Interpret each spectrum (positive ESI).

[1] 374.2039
72.081 40 "C4H10N+"
84.045 20 "C4H6NO+"
84.081 32 "C5H10N+"
86.097 100 "C5H12N+"
129.102 34
130.050 33 "C5H8NO3+"
147.077 57 "C5H11N2O3+"
147.113 24 "C6H15N2O2+"
200.140 20 "C9H18N3O2+"
201.124 19 "C9H17N2O3+"
Assignment: Likely formula C15H27N5O6 ([M+H]+, ion C15H28N5O6+). Class: Polypeptides. Eluted at 0.5 min.

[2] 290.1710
72.081 66 "C4H10N+"
74.060 43 "C3H8NO+"
84.081 29 "C5H10N+"
86.097 100 "C5H12N+"
100.076 30 "C5H10NO+"
118.086 24 "C5H12NO2+"
145.097 98 "C6H13N2O2+"
152.057 26
157.134 38 "C8H17N2O+"
173.092 72 "C7H13N2O3+"
Assignment: Likely formula C12H23N3O5 ([M+H]+, ion C12H24N3O5+). Eluted at 0.5 min.

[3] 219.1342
60.045 100 "C2H6NO+"
72.081 11 "C4H10N+"
86.097 87 "C5H12N+"
87.055 10 "C3H7N2O+"
128.107 8 "C7H14NO+ loss of C2H5NO3"
132.102 94 "C6H14NO2+ loss of C3H5NO2"
173.129 88 "C8H17N2O2+ loss of CH2O2"
174.132 8
201.123 9 "C9H17N2O3+ loss of H2O"
219.134 20 "C9H19N2O4+ (precursor)"
Assignment: [M+H]+ of Serylleucine (C9H18N2O4); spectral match. CC(C)CC(NC(=O)C(N)CO)C(=O)O Alternative with the same formula: Ser-Ile (CCC(C)C(NC(=O)C(N)CO)C(=O)O). Class: Organic acids and derivatives > Carboxylic acids and derivatives. Eluted at 0.5 min.

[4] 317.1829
70.065 21 "C4H8N+"
72.081 24 "C4H10N+"
86.097 100 "C5H12N+"
143.118 17 "C7H15N2O+"
183.113 10 "C9H15N2O2+"
185.165 27 "C10H21N2O+"
200.140 29 "C9H18N3O2+"
201.124 16 "C9H17N2O3+"
213.160 11 "C11H21N2O2+"
215.139 11 "C10H19N2O3+"
Assignment: Likely formula C13H24N4O5 ([M+H]+, ion C13H25N4O5+). Eluted at 0.6 min.

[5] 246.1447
86.097 59 "C5H12N+"
87.055 60 "C3H7N2O+"
110.024 22 "C5H4NO2+"
132.102 36 "C6H14NO2+"
141.102 65 "C7H13N2O+"
166.086 100 "C9H12NO2+ loss of CH8N2O2"
187.108 67 "C8H15N2O3+ loss of C2H5NO"
200.140 27 "C9H18N3O2+ loss of CH2O2"
212.092 92
229.118 42 "C10H17N2O4+ loss of NH3"
Assignment: Likely formula C10H19N3O4 ([M+H]+, ion C10H20N3O4+). Class: Carboxylic acids and derivatives. Eluted at 0.6 min.
Structure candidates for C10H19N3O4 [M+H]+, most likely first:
  Asparaginyl-Isoleucine, CCC(C)C(NC(=O)C(N)CC(N)=O)C(=O)O: 0.18
  Asn-Leu, CC(C)CC(NC(=O)C(N)CC(N)=O)C(=O)O: 0.04
  other: 0.78

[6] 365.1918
86.097 29 "C5H12N+"
110.071 17
122.060 21 "C7H8NO+"
132.102 23 "C6H14NO2+"
154.086 23 "C8H12NO2+"
203.139 18 "C9H19N2O3+"
281.149 100 "C14H21N2O4+ loss of CH8O4"
282.153 18
311.160 60 "C15H23N2O5+ loss of 3 H2O"
329.171 31 "C15H25N2O6+ loss of 2 H2O"
Assignment: Likely formula C15H28N2O8 ([M+H]+, ion C15H29N2O8+). Class: Carboxylic acids and derivatives. Eluted at 0.6 min.

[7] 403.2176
70.066 25 "C4H8N+"
72.081 36 "C4H10N+"
84.081 22 "C5H10N+"
86.097 100 "C5H12N+"
110.071 34 "C5H8N3+"
129.102 14
200.140 10 "C9H18N3O2+"
202.082 11 "C7H12N3O4+"
215.140 21 "C10H19N2O3+"
243.134 13 "C11H19N2O4+"
Assignment: Likely formula C17H30N4O7 ([M+H]+, ion C17H31N4O7+). Eluted at 0.6 min.

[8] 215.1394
70.066 12 "C4H8N+ pyrrolinium (proline/pyrrolidine immonium)"
72.081 56 "C4H10N+ valine immonium"
84.081 4 "C5H10N+"
86.097 11 "C5H12N+"
116.071 100 "C5H10NO2+ from *N1CCCC1C(=O)O"
117.074 6
127.087 4 "C6H11N2O+ loss of C4H8O2"
129.102 4
197.092 4
215.140 10 "C10H19N2O3+ (precursor)"
Assignment: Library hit: Valylproline; C10H18N2O3; [M+H]+; CC(C)C(N)C(=O)N1CCCC1C(=O)O. Class: Carboxylic acids and derivatives. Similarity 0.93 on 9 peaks. Co-elutes with scan 7, which gives this ion as a fragment: possibly formed in the source. Eluted at 0.6 min.

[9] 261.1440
84.045 66 "C4H6NO+"
86.097 100 "C5H12N+"
101.071 14 "C4H9N2O+"
102.055 15 "C4H8NO2+"
129.066 16 "C5H9N2O2+"
132.102 94 "C6H14NO2+"
197.129 92 "C10H17N2O2+ loss of CH2O2 + H2O"
198.132 12
242.150 20
243.134 69 "C11H19N2O4+ loss of H2O"
Assignment: Likely formula C11H20N2O5 ([M+H]+, ion C11H21N2O5+). Class: Carboxylic acids and derivatives. Eluted at 0.7 min.
Structure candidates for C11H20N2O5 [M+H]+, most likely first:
  glutamylisoleucine, CCC(C)C(NC(=O)C(N)CCC(=O)O)C(=O)O: 0.43
  Glu-Leu, CC(C)CC(NC(=O)C(N)CCC(=O)O)C(=O)O: 0.03
  gamma-Glu-Ile, CCC(C)C(NC(=O)CCC(N)C(=O)O)C(=O)O: 0.03
  other: 0.51

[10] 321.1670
72.081 22 "C4H10N+"
84.081 19 "C5H10N+"
86.097 57 "C5H12N+"
108.044 25 "C6H6NO+"
116.071 30 "C5H10NO2+"
132.102 20 "C6H14NO2+"
143.082 19 "C6H11N2O2+"
203.121 22
221.129 73 "C12H17N2O2+"
267.134 100 "C13H19N2O4+ loss of 3 H2O"
Assignment: Likely formula C13H24N2O7 ([M+H]+, ion C13H25N2O7+). Eluted at 0.7 min.

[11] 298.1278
120.081 42
131.058 19
132.081 17 "C9H10N+"
216.102 11 "C13H14NO2+ loss of CH6O4"
234.113 85 "C13H16NO3+ loss of CH2O2 + H2O"
235.116 14
252.123 11 "C13H18NO4+ loss of CH2O2"
262.107 46 "C14H16NO4+ loss of 2 H2O"
280.118 100 "C14H18NO5+ loss of H2O"
281.121 18
Assignment: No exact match. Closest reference: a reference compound, O=CC(NC(Cc1ccccc1)C(=O)O)C(O)C(O)C(O)CO ([M+H]+ 328.1391), shifted by -30.0106 (-CH2O). 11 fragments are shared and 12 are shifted. That gives C14H19NO6 ([M+H]+). The scaffold is a hypothesis. Eluted at 0.7 min.

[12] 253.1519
70.065 27 "C4H8N+"
72.081 21 "C4H10N+"
84.081 56 "C5H10N+"
86.097 69 "C5H12N+"
120.081 19
129.102 24
140.034 38
140.068 18 "C5H11NNaO2+"
148.112 64 "C10H14N+"
253.153 100 "C11H22N2NaO3+ (precursor)"
Assignment: Likely formula C11H22N2O3 ([M+Na]+, ion C11H22N2NaO3+). Class: Carboxylic acids and derivatives. Eluted at 0.8 min.

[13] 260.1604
84.045 22 "C4H6NO+"
84.081 6 "C5H10N+"
86.097 100 "C5H12N+"
101.071 93 "C4H9N2O+"
129.066 47 "C5H9N2O2+"
129.102 5
132.102 96 "C6H14NO2+"
197.129 31 "C10H17N2O2+ loss of CH5NO2"
203.139 6 "C9H19N2O3+ loss of C2H3NO"
243.134 25 "C11H19N2O4+ loss of NH3"
Assignment: Likely formula C11H21N3O4 ([M+H]+, ion C11H22N3O4+). Class: Carboxylic acids and derivatives. Eluted at 0.8 min.

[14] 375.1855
72.081 30 "C4H10N+"
84.045 32 "C4H6NO+"
86.097 100 "C5H12N+"
87.055 20 "C3H7N2O+"
102.055 29 "C4H8NO2+"
132.102 34 "C6H14NO2+"
133.061 24 "C4H9N2O3+"
216.098 30 "C8H14N3O4+"
226.082 31 "C9H12N3O4+"
244.093 42 "C9H14N3O5+"
Assignment: Likely formula C15H26N4O7 ([M+H]+, ion C15H27N4O7+). Eluted at 0.8 min.
Structure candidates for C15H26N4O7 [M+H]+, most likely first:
  Asn-Glu-Ile, CCC(C)C(NC(=O)C(CCC(=O)O)NC(=O)C(N)CC(N)=O)C(=O)O: 0.09
  Asn-Glu-Leu, CC(C)CC(NC(=O)C(CCC(=O)O)NC(=O)C(N)CC(N)=O)C(=O)O: 0.06
  other: 0.85

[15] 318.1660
72.081 20 "C4H10N+"
86.097 94 "C5H12N+"
102.055 20 "C4H8NO2+"
124.039 18 "C6H6NO2+"
132.102 69 "C6H14NO2+"
141.066 76 "C6H9N2O2+"
159.077 100 "C6H11N2O3+"
173.129 91 "C8H17N2O2+"
187.071 62 "C7H11N2O4+"
201.123 27 "C9H17N2O3+"
Assignment: Likely formula C13H23N3O6 ([M+H]+, ion C13H24N3O6+). Eluted at 0.9 min.

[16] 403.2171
60.045 17 "C2H6NO+"
70.066 21 "C4H8N+"
72.081 63 "C4H10N+"
84.081 15 "C5H10N+"
86.097 100 "C5H12N+"
173.092 19 "C7H13N2O3+"
187.108 15 "C8H15N2O3+"
201.087 21 "C8H13N2O4+"
203.139 21 "C9H19N2O3+"
216.098 16 "C8H14N3O4+"
Assignment: Likely formula C17H30N4O7 ([M+H]+, ion C17H31N4O7+). Eluted at 0.9 min.

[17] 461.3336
55.055 3
72.081 91 "C4H10N+"
73.084 3
86.097 100 "C5H12N+"
87.100 5
118.086 4
132.102 11 "C6H14NO2+"
185.165 11 "C10H21N2O+"
231.171 86 "C11H23N2O3+"
232.174 10
Assignment: Composition C22H45N4O6+; not identified further. Class: Carboxylic acids and derivatives. Eluted at 1.0 min.

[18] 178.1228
58.066 19 "C3H8N+"
73.029 4
84.081 3 "C5H10N+ loss of C6H6O"
91.054 11 "C7H7+ loss of C4H9NO"
119.049 42 "C8H7O+ loss of C3H9N"
120.053 4
120.081 25
121.084 3
128.951 4
178.123 100 "C11H16NO+ (precursor)"
Assignment: Composition C11H16NO+; not identified further. Eluted at 1.0 min.
Structure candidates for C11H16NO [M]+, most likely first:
  trimethyl(phenacyl)azanium, C[N+](C)(C)CC(=O)c1ccccc1: 0.42
  other: 0.58

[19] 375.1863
84.045 30 "C4H6NO+"
86.097 100 "C5H12N+"
87.055 22 "C3H7N2O+"
102.055 39 "C4H8NO2+"
132.102 45 "C6H14NO2+"
181.061 28 "C8H9N2O3+"
199.072 24 "C8H11N2O4+"
216.098 26 "C8H14N3O4+"
217.082 29 "C8H13N2O5+"
244.093 25 "C9H14N3O5+"
Assignment: Likely formula C15H26N4O7 ([M+H]+, ion C15H27N4O7+). Eluted at 1.0 min.
Structure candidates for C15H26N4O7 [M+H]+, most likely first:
  Asn-Glu-Ile, CCC(C)C(NC(=O)C(CCC(=O)O)NC(=O)C(N)CC(N)=O)C(=O)O: 0.09
  Asn-Glu-Leu, CC(C)CC(NC(=O)C(CCC(=O)O)NC(=O)C(N)CC(N)=O)C(=O)O: 0.06
  other: 0.85

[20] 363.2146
72.081 27 "C4H10N+"
86.097 44 "C5H12N+"
96.045 14 "C5H6NO+"
164.107 42 "C10H14NO+"
166.123 17 "C10H16NO+"
186.124 36
200.128 50 "C10H18NO3+"
309.180 100 "C16H25N2O4+ loss of 3 H2O"
310.184 21
345.203 14 "C16H29N2O6+ loss of H2O"
Assignment: Likely formula C16H30N2O7 ([M+H]+, ion C16H31N2O7+). Eluted at 1.0 min.

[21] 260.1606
84.045 9 "C4H6NO+"
86.097 100 "C5H12N+"
101.071 18
120.081 8
129.066 29
132.102 82 "C6H14NO2+"
136.076 8
143.118 30 "C7H15N2O+"
167.082 11
189.124 56 "C8H17N2O3+ loss of C3H5NO"
Assignment: Level 3: related to the [M+H]+ ion of Gly-Ile, CCC(C)C(NC(=O)CN)C(=O)O, with +C3H5NO (+71.0371 Da). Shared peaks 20, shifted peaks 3. That gives C11H21N3O4 ([M+H]+). The link is tentative. Eluted at 1.0 min.

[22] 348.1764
60.045 18 "C2H6NO+"
74.060 30 "C3H8NO+"
86.097 73 "C5H12N+"
126.055 29 "C6H8NO2+"
132.102 51 "C6H14NO2+"
144.066 28 "C6H10NO3+"
154.050 23 "C7H8NO3+"
171.077 50 "C7H11N2O3+"
189.087 100 "C7H13N2O4+"
217.082 87 "C8H13N2O5+"
Assignment: Likely formula C14H25N3O7 ([M+H]+, ion C14H26N3O7+). Eluted at 1.0 min.

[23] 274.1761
72.081 7
84.081 4
86.097 52
115.087 100 "C5H11N2O+"
116.090 6
132.102 49 "C6H14NO2+"
143.082 67 "C6H11N2O2+"
144.085 4
157.134 6 "C8H17N2O+"
203.139 21 "C9H19N2O3+ loss of C3H5NO"
Assignment: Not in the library, but it fragments like Ala-Ala-Ala (CC(N)C(=O)NC(C)C(=O)NC(C)C(=O)O) offset by +42.0470 = +C3H6. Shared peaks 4, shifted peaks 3. That gives C12H23N3O4 ([M+H]+). The scaffold is a hypothesis. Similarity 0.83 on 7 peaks. Eluted at 1.1 min.

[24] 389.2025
72.081 25 "C4H10N+"
84.045 86 "C4H6NO+"
86.097 100 "C5H12N+"
102.055 27 "C4H8NO2+"
129.066 54 "C5H9N2O2+"
132.102 89 "C6H14NO2+"
195.077 24 "C9H11N2O3+"
212.103 54 "C9H14N3O3+"
240.098 56 "C10H14N3O4+"
371.192 38 "C16H27N4O6+ loss of H2O"
Assignment: Likely formula C16H28N4O7 ([M+H]+, ion C16H29N4O7+). Class: Carboxylic acids and derivatives. Eluted at 1.1 min.
Structure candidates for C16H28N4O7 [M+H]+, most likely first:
  Gln-Glu-Leu, CC(C)CC(NC(=O)C(CCC(=O)O)NC(=O)C(N)CCC(N)=O)C(=O)O: 0.34
  Gln-Glu-Ile, CCC(C)C(NC(=O)C(CCC(=O)O)NC(=O)C(N)CCC(N)=O)C(=O)O: 0.09
  Glu-Gln-Leu, CC(C)CC(NC(=O)C(CCC(N)=O)NC(=O)C(N)CCC(=O)O)C(=O)O: 0.08
  other: 0.49

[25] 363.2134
72.081 20 "C4H10N+"
86.097 39 "C5H12N+"
132.102 18 "C6H14NO2+"
150.092 21 "C9H12NO+"
164.107 26 "C10H14NO+"
166.123 12 "C10H16NO+"
186.112 17 "C9H16NO3+"
200.128 27 "C10H18NO3+"
309.181 100 "C16H25N2O4+ loss of 3 H2O"
310.184 20
Assignment: Likely formula C16H30N2O7 ([M+H]+, ion C16H31N2O7+). Eluted at 1.2 min.

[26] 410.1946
72.081 78 "C4H10N+"
84.081 22 "C5H10N+"
86.097 53 "C5H12N+"
120.081 70
136.076 100 "C8H10NO+"
165.055 28 "C9H9O3+"
182.081 59 "C9H12NO3+"
183.113 42 "C9H15N2O2+"
201.124 52 "C9H17N2O3+"
249.160 27
Assignment: Level 3: related to the [M+H]+ ion of Glu-Val-Phe, CC(C)C(NC(=O)C(N)CCC(=O)O)C(=O)NC(Cc1ccccc1)C(=O)O, with +O (+15.9949 Da). 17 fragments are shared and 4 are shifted. Formula C19H27N3O7, [M+H]+. The formula is firmer than the structure. Eluted at 1.3 min.

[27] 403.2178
70.066 18 "C4H8N+"
72.081 100 "C4H10N+"
86.097 47 "C5H12N+"
102.055 11 "C4H8NO2+"
132.102 13 "C6H14NO2+"
173.092 13 "C7H13N2O3+"
187.072 19 "C7H11N2O4+"
201.087 15 "C8H13N2O4+"
203.139 12 "C9H19N2O3+"
217.155 15 "C10H21N2O3+"
Assignment: Likely formula C17H30N4O7 ([M+H]+, ion C17H31N4O7+). Class: Polypeptides. Eluted at 1.3 min.

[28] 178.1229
58.066 19 "C3H8N+"
59.073 2
73.029 4
91.054 10 "C7H7+ loss of C4H9NO"
119.049 44 "C8H7O+ loss of C3H9N"
120.053 4
128.951 4
135.945 2
146.961 2
178.123 100 "C11H16NO+ (precursor)"
Assignment: Composition C11H16NO+; not identified further. Eluted at 1.3 min.
Structure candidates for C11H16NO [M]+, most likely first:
  (3-formylphenyl)methyl-trimethylazanium, C[N+](C)(C)Cc1cccc(C=O)c1: 0.34
  (2-formylphenyl)methyl-trimethylazanium, C[N+](C)(C)Cc1ccccc1C=O: 0.27
  trimethyl(phenacyl)azanium, C[N+](C)(C)CC(=O)c1ccccc1: 0.16
  (4-formylphenyl)methyl-trimethylazanium, C[N+](C)(C)Cc1ccc(C=O)cc1: 0.04
  other: 0.19

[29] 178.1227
58.066 20 "C3H8N+"
59.073 1
73.029 4
91.054 11 "C7H7+ loss of C4H9NO"
119.049 44 "C8H7O+ loss of C3H9N"
120.053 4
120.081 1
128.951 3
146.961 2
178.123 100 "C11H16NO+ (precursor)"
Assignment: Composition C11H16NO+; not identified further. Eluted at 1.5 min.
Structure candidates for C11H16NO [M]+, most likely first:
  (3-formylphenyl)methyl-trimethylazanium, C[N+](C)(C)Cc1cccc(C=O)c1: 0.34
  (2-formylphenyl)methyl-trimethylazanium, C[N+](C)(C)Cc1ccccc1C=O: 0.27
  trimethyl(phenacyl)azanium, C[N+](C)(C)CC(=O)c1ccccc1: 0.16
  (4-formylphenyl)methyl-trimethylazanium, C[N+](C)(C)Cc1ccc(C=O)cc1: 0.04
  other: 0.19

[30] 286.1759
70.066 100 "C4H8N+"
72.081 26 "C4H10N+"
84.081 16 "C5H10N+"
86.097 65 "C5H12N+"
116.071 14 "C5H10NO2+"
127.087 67 "C6H11N2O+"
142.123 15 "C8H16NO+"
155.082 44 "C7H11N2O2+"
229.155 13 "C11H21N2O3+ loss of C2H3NO"
286.176 11 "C13H24N3O4+ (precursor)"
Assignment: Likely formula C13H23N3O4 ([M+H]+, ion C13H24N3O4+). Eluted at 1.5 min.
Structure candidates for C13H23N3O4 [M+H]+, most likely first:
  Gly-Pro-Ile, CCC(C)C(NC(=O)C1CCCN1C(=O)CN)C(=O)O: 0.15
  Gly-Pro-Leu, CC(C)CC(NC(=O)C1CCCN1C(=O)CN)C(=O)O: 0.10
  other: 0.75

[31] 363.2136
72.081 36 "C4H10N+"
84.081 12 "C5H10N+"
86.097 22 "C5H12N+"
120.081 13
150.092 47 "C9H12NO+"
152.107 14 "C9H14NO+"
168.102 11 "C9H14NO2+"
186.113 44 "C9H16NO3+"
309.181 100 "C16H25N2O4+ loss of 3 H2O"
310.184 19
Assignment: Likely formula C16H30N2O7 ([M+H]+, ion C16H31N2O7+). Class: Carboxylic acids and derivatives. Eluted at 1.6 min.

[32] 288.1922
72.081 17 "C4H10N+"
75.056 14 "C2H7N2O+"
84.081 4 "C5H10N+"
86.097 41 "C5H12N+"
118.086 8 "C5H12NO2+"
129.102 22
143.118 100 "C7H15N2O+"
144.122 8
157.097 4 "C7H13N2O2+"
171.113 20 "C8H15N2O2+"
Assignment: Likely formula C13H25N3O4 ([M+H]+, ion C13H26N3O4+). Eluted at 1.7 min.
Structure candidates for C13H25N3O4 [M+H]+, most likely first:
  Gly-Ile-Val, CCC(C)C(NC(=O)CN)C(=O)NC(C(=O)O)C(C)C: 0.23
  Gly-Leu-Val, CC(C)CC(NC(=O)CN)C(=O)NC(C(=O)O)C(C)C: 0.07
  other: 0.70

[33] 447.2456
70.066 100 "C4H8N+"
72.081 44 "C4H10N+"
84.081 9 "C5H10N+"
86.097 62 "C5H12N+"
129.102 8
173.129 16 "C8H17N2O2+"
186.088 9 "C7H12N3O3+"
201.124 11 "C9H17N2O3+"
217.082 11 "C8H13N2O5+"
263.139 85
Assignment: Likely formula C19H34N4O8 ([M+H]+, ion C19H35N4O8+). Eluted at 2.0 min.

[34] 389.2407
70.065 5 "C4H8N+"
72.081 6 "C4H10N+"
86.097 100 "C5H12N+"
87.055 5 "C3H7N2O+"
87.100 6
129.102 5
173.129 71 "C8H17N2O2+"
174.132 6
189.123 42 "C8H17N2O3+"
201.123 32 "C9H17N2O3+"
Assignment: Likely formula C17H32N4O6 ([M+H]+, ion C17H33N4O6+). Class: Polypeptides. Eluted at 2.1 min.
Structure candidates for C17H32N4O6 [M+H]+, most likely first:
  CC(C)CC(NC(=O)C(N)CO)C(=O)NC(CC(C)C)C(=O)NCC(=O)O (in silico): 0.12
  CCC(C)C(NC(=O)C(N)CO)C(=O)NC(CC(C)C)C(=O)NCC(=O)O (in silico): 0.03
  other: 0.85

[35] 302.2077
70.065 6 "C4H8N+"
84.081 5 "C5H10N+"
86.097 100 "C5H12N+"
87.100 5
120.081 13
129.102 8
132.102 9 "C6H14NO2+"
143.118 14 "C7H15N2O+"
171.113 12 "C8H15N2O2+"
189.124 11 "C8H17N2O3+"
Assignment: Likely formula C14H27N3O4 ([M+H]+, ion C14H28N3O4+). Eluted at 2.2 min.

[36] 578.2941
70.065 57 "C4H8N+"
72.081 37 "C4H10N+"
84.045 14 "C4H6NO+"
84.081 18 "C5H10N+"
86.097 100 "C5H12N+"
110.071 12 "C5H8N3+"
120.081 42
136.076 18 "C8H10NO+"
157.134 34 "C8H17N2O+"
185.129 13 "C9H17N2O2+"
Assignment: Likely formula C26H39N7O8 ([M+H]+, ion C26H40N7O8+). Class: Polypeptides. Eluted at 2.2 min.

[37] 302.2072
70.066 4
72.081 8 "C4H10N+"
86.097 77 "C5H12N+"
87.100 4
120.081 4
132.102 21 "C6H14NO2+"
143.118 100 "C7H15N2O+"
144.122 7
171.113 23 "C8H15N2O2+"
258.112 7
Assignment: Likely formula C14H27N3O4 ([M+H]+, ion C14H28N3O4+). Eluted at 2.4 min.
Structure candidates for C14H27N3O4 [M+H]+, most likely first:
  Gly-Ile-Ile, CCC(C)C(NC(=O)C(NC(=O)CN)C(C)CC)C(=O)O: 0.17
  Gly-Leu-Ile, CCC(C)C(NC(=O)C(CC(C)C)NC(=O)CN)C(=O)O: 0.05
  Gly-Ile-Leu, CCC(C)C(NC(=O)CN)C(=O)NC(CC(C)C)C(=O)O: 0.04
  other: 0.74

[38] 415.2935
70.066 19 "C4H8N+"
72.081 25 "C4H10N+"
86.097 100 "C5H12N+"
120.081 21
157.134 10 "C8H17N2O+"
176.107 9 "C11H14NO+"
185.129 11 "C9H17N2O2+"
199.181 28 "C11H23N2O+"
221.129 17 "C12H17N2O2+"
227.176 10 "C12H23N2O2+"
Assignment: Likely formula C20H38N4O5 ([M+H]+, ion C20H39N4O5+). Eluted at 2.6 min.

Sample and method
Organism or sample type: Mus musculus
Instrument: QExactive
Study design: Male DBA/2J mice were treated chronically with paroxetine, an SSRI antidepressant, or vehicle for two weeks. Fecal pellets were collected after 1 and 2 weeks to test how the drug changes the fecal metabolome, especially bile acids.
Time: 2 weeks
Material: feces
Strain: DBA/2J
Title: Mouse Paroxetine administration
Tags: fecal metabolome, paroxetine, mouse
Repository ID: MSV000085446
